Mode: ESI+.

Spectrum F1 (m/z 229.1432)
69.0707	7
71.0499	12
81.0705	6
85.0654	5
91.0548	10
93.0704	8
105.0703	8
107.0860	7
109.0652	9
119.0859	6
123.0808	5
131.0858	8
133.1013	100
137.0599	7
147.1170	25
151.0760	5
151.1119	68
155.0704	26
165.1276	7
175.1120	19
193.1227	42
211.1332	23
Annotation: Level 3: related to the [M+H]+ ion of 12-hydroxyjasmonic acid, O=C(O)CC1CCC(=O)C1CC=CCCO, with +H2 (+2.0157 Da). Likely C12H20O4, observed as [M+H]+. The formula is firmer than the structure. Retention time: 10.2 min.
Peaks:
  81.0705: C6H9+
  85.0654: C5H9O+
  91.0548: C7H7+
  93.0704: C7H9+
  105.0703: C8H9+
  107.0860: C8H11+
  109.0652: C7H9O+
  119.0859: C9H11+
  123.0808: C8H11O+
  131.0858: C10H11+ (C2H10O4 lost)
  133.1013: C10H13+ (C2H8O4 lost)
  147.1170: C11H15+ (CH6O4 lost)
  151.0760: C9H11O2+ (C3H10O2 lost)
  151.1119: C10H15O+ (C2H6O3 lost)
  155.0704: C8H11O3+ (C4H10O lost)
  165.1276: C11H17O+ (CH2O2 + H2O lost)
  175.1120: C12H15O+ (3 H2O lost)
  193.1227: C12H17O2+ (2 H2O lost)
  211.1332: C12H19O3+ (H2O lost)

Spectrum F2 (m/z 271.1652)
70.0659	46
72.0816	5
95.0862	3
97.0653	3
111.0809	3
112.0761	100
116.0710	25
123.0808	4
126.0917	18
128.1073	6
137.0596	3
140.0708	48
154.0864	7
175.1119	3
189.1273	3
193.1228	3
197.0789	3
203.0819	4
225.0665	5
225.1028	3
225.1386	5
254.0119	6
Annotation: C13H23N2O4+; most likely C13H22N2O4 as [M+H]+. No structure assigned. Retention time: 10.2 min.
Peaks:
  70.0659: C4H8N+
  72.0816: C4H10N+
  112.0761: C6H10NO+
  116.0710: C5H10NO2+
  126.0917: C7H12NO+
  128.1073: C7H14NO+
  140.0708: C7H10NO2+
  154.0864: C8H12NO2+

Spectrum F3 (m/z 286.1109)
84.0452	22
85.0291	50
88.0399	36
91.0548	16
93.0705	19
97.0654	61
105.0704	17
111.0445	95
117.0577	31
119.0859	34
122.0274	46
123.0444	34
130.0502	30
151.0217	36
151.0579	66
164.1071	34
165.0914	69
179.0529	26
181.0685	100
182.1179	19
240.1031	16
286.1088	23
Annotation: C13H20NO4S+; most likely C13H19NO4S as [M+H]+. No structure assigned. Retention time: 10.2 min.
Peaks:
  84.0452: C4H6NO+
  85.0291: C4H5O2+
  88.0399: C3H6NO2+
  91.0548: C7H7+
  93.0705: C7H9+
  97.0654: C6H9O+
  105.0704: C8H9+
  111.0445: C6H7O2+
  117.0577: C8H7N+•
  119.0859: C9H11+
  122.0274: C3H8NO2S+
  123.0444: C7H7O2+
  130.0502: C5H8NO3+
  151.0217: C8H7OS+
  151.0579: C9H11S+
  164.1071: C10H14NO+
  165.0914: C10H13O2+
  179.0529: C10H11OS+
  181.0685: C10H13OS+
  182.1179: C10H16NO2+
  286.1088: C13H20NO4S+ (precursor)

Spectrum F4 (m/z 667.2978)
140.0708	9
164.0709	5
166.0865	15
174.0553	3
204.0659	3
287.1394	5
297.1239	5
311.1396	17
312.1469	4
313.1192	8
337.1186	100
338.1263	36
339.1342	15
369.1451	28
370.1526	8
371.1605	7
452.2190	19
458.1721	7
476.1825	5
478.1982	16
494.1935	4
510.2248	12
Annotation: C34H43N4O10+; most likely C34H42N4O10 as [M+H]+. No structure assigned. Retention time: 10.2 min.
Chance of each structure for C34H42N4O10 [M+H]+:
  COC(=O)C1C(=O)c2c([nH]c(CC3NC(=O)C(C)=C3CCO)c2C)C1c1[nH]c(CC2NC(=O)C(C(O)CO)=C2C)c(C)c1CCC(=O)O (in silico): 16%
  something else: 84%
Peaks:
  140.0708: C7H10NO2+
  164.0709: C9H10NO2+
  166.0865: C9H12NO2+
  287.1394: C16H19N2O3+
  297.1239: C17H17N2O3+
  311.1396: C18H19N2O3+
  313.1192: C17H17N2O4+
  337.1186: C19H17N2O4+
  338.1263: C16H20NO7+
  339.1342: C19H19N2O4+
  369.1451: C20H21N2O5+
  370.1526: C17H24NO8+
  371.1605: C20H23N2O5+
  452.2190: C25H30N3O5+
  458.1721: C26H24N3O5+
  476.1825: C26H26N3O6+
  478.1982: C26H28N3O6+
  510.2248: C27H32N3O7+

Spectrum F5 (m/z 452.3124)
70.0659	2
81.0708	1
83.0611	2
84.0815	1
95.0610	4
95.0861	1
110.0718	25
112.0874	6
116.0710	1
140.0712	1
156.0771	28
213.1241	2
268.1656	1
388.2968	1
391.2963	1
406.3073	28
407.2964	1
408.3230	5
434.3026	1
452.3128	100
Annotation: C24H42N3O5+; most likely C24H41N3O5 as [M+H]+. No structure assigned. Class: Carboxylic acids and derivatives. Retention time: 10.2 min.
Chance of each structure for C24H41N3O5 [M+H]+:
  O=C(O)CCCCCCCCCCCCCCCCC(=O)NC(Cc1cnc[nH]1)C(=O)O (in silico): 12%
  O=C(CCCCCCCC1OC1CCCCCCCCO)NC(Cc1cnc[nH]1)C(=O)O (in silico): 4%
  something else: 84%
Peaks:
  70.0659: C4H8N+
  83.0611: C4H7N2+
  95.0610: C5H7N2+
  110.0718: C5H8N3+
  112.0874: C5H10N3+
  156.0771: C6H10N3O2+
  213.1241: C10H17N2O3+
  406.3073: C23H40N3O3+ (CH2O2 lost)
  408.3230: C23H42N3O3+ (CO2 lost)
  434.3026: C24H40N3O4+ (H2O lost)
  452.3128: C24H42N3O5+ (precursor)

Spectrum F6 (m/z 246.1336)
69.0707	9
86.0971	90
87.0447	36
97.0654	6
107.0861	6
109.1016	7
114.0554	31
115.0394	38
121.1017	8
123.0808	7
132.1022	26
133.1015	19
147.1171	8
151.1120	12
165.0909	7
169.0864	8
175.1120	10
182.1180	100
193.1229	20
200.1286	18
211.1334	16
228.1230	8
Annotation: C11H20NO5+; most likely C11H19NO5 as [M+H]+. No structure assigned. Class: Carboxylic acids and derivatives. Retention time: 10.2 min.
Chance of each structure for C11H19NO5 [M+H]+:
  2-(4-carboxybutanoylamino)-3-methylpentanoic acid, CCC(C)C(NC(=O)CCCC(=O)O)C(=O)O: 15%
  something else: 85%
Peaks:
  69.0707: C5H9+
  86.0971: C5H12N+
  87.0447: C4H7O2+
  97.0654: C6H9O+
  107.0861: C8H11+
  109.1016: C8H13+
  114.0554: C5H8NO2+
  115.0394: C5H7O3+
  121.1017: C9H13+
  123.0808: C8H11O+
  132.1022: C6H14NO2+
  133.1015: C10H13+
  151.1120: C10H15O+ (CH5NO4 lost)
  165.0909: C10H13O2+ (CH7NO3 lost)
  169.0864: C9H13O3+ (C2H7NO2 lost)
  182.1180: C10H16NO2+ (CH2O2 + H2O lost)
  200.1286: C10H18NO3+ (CH2O2 lost)
  228.1230: C11H18NO4+ (H2O lost)

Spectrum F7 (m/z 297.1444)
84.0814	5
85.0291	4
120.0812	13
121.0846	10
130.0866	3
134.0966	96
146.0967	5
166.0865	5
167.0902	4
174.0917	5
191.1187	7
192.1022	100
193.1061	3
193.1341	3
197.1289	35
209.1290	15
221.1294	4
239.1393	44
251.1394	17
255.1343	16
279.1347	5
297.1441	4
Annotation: C14H21N2O5+; most likely C14H20N2O5 as [M+H]+. No structure assigned. Retention time: 10.2 min.
Chance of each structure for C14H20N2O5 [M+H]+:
  CC(=O)NC(CCCCn1cccc1C(=O)CO)C(=O)O (in silico): 11%
  CC(=O)NC(CCCCn1c(C=O)ccc1CO)C(=O)O (in silico): 3%
  something else: 86%
Peaks:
  84.0814: C5H10N+
  85.0291: C4H5O2+
  120.0812: C8H10N+
  134.0966: C9H12N+
  146.0967: C10H12N+
  166.0865: C9H12NO2+
  174.0917: C11H12NO+
  191.1187: C11H15N2O+
  192.1022: C11H14NO2+
  197.1289: C10H17N2O2+
  209.1290: C11H17N2O2+ (C3H4O3 lost)
  239.1393: C12H19N2O3+ (C2H2O2 lost)
  251.1394: C13H19N2O3+ (CH2O2 lost)
  255.1343: C12H19N2O4+ (C2H2O lost)
  279.1347: C14H19N2O4+ (H2O lost)
  297.1441: C14H21N2O5+ (precursor)

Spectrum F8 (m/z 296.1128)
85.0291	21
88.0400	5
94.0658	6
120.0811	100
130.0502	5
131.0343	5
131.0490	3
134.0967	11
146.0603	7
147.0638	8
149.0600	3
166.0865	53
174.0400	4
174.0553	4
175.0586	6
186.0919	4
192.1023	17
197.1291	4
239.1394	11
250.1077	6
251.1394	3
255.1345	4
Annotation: C14H18NO6+; most likely C14H17NO6 as [M+H]+. No structure assigned. Retention time: 10.2 min.
Chance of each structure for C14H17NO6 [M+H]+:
  O=C(CCC(O)C(=O)O)NC(Cc1ccccc1)C(=O)O (in silico): 20%
  2-[[(1R)-1-carboxy-2-phenylethyl]amino]pentanedioic acid, O=C(O)CCC(NC(Cc1ccccc1)C(=O)O)C(=O)O: 3%
  something else: 77%
Peaks:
  85.0291: C4H5O2+
  88.0400: C3H6NO2+
  94.0658: C6H8N+
  120.0811: C8H10N+
  130.0502: C5H8NO3+
  131.0343: C5H7O4+
  134.0967: C9H12N+
  146.0603: C9H8NO+
  166.0865: C9H12NO2+
  174.0553: C10H8NO2+
  186.0919: C12H12NO+
  192.1023: C11H14NO2+
  250.1077: C13H16NO4+ (CH2O2 lost)

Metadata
Sample origin: Mus musculus
Instrument: Q-Exactive
Study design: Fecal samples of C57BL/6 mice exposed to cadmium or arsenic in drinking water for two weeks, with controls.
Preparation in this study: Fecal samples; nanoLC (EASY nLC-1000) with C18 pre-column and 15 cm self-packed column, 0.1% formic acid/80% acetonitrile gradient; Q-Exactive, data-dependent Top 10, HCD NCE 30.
This injection: medium: drinking water; strain: C57BL/6; material: feces; time: 2 weeks exposure; method: nanoLC Q-Exactive positive DDA
Project: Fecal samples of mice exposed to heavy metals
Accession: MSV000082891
